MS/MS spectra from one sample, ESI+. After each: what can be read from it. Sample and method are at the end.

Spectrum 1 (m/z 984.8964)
69.0705 28 <C5H9+>;
71.0862 9 <C5H11+>;
79.0550 13 <C6H7+>;
81.0705 52 <C6H9+>;
83.0862 34 <C6H11+>;
93.0704 14 <C7H9+>;
95.0860 55 <C7H11+>;
97.1019 31 <C7H13+>;
107.0861 9 <C8H11+>;
109.1017 34 <C8H13+>;
111.1177 13 <C8H15+>;
121.1017 20 <C9H13+>;
123.1175 19 <C9H15+>;
133.1014 8 <C10H13+>;
135.1173 21 <C10H15+>;
137.1324 10 <C10H17+>;
149.1322 9 <C11H17+>;
151.1487 7 <C11H19+>;
263.2388 11 <C18H31O+>;
265.2534 13 <C18H33O+>;
301.6953 7;
349.3458 8;
601.5198 91 <C39H69O4+>;
629.5483 14;
657.5793 15;
659.5914 9;
685.6133 90;
687.6295 100 <C45H83O4+>
ID: [M+NH4]+ of TG 60:4, C63H114O6 (rule-based lipid annotation). Eluted at 16.0 min.

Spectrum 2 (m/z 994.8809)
69.0705 13 <C5H9+>;
71.0864 29 <C5H11+>;
79.0547 11 <C6H7+>;
81.0705 29 <C6H9+>;
83.0861 18 <C6H11+>;
85.1019 25 <C6H13+>;
91.0546 13 <C7H7+>;
93.0702 12 <C7H9+>;
95.0863 33 <C7H11+>;
97.1018 16 <C7H13+>;
109.1015 20 <C8H13+>;
119.0858 12 <C9H11+>;
123.1169 8 <C9H15+>;
131.0856 9 <C10H11+>;
133.1013 9 <C10H13+>;
145.1013 9 <C11H13+>;
157.1010 10 <C12H13+>;
173.1324 8 <C13H17+>;
227.1793 9;
293.2256 10;
311.2371 9;
623.4968 14;
649.5027 8;
649.6144 100 <C42H81O4+>;
651.5319 13;
693.5840 11 <C46H77O4+>;
702.3369 11;
721.6116 14
ID: Ion C64H116NO6+, likely [M+NH4]+ of C64H112O6; structure open. Eluted at 16.1 min.

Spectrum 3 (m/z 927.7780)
67.0550 26 <C5H7+>;
69.0705 23 <C5H9+>;
71.0861 42 <C5H11+>;
81.0704 53 <C6H9+>;
83.0862 39 <C6H11+>;
85.1016 25 <C6H13+>;
93.0707 17 <C7H9+>;
95.0861 61 <C7H11+>;
97.1019 23 <C7H13+>;
109.1017 50 <C8H13+>;
121.1013 32 <C9H13+>;
135.1170 23 <C10H15+>;
149.1329 18 <C11H17+>;
163.1483 17 <C12H19+>;
261.2220 100 <C18H29O+>;
333.2786 60;
606.5665 16;
628.5464 17;
630.5468 22;
649.6130 27;
702.3394 27;
927.7781 36 <C57H108KO6+ precursor>
ID: Ion formula probably C57H108KO6+. Eluted at 16.1 min.

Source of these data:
Organism or sample type: Danio rerio
Acquired on: Thermo Q Exactive HF-X Orbitrap
Method: reversed phase C18, positive/negative switching, lipidomics
Material: muscle
Time: 4 weeks
Genotype: wild type
This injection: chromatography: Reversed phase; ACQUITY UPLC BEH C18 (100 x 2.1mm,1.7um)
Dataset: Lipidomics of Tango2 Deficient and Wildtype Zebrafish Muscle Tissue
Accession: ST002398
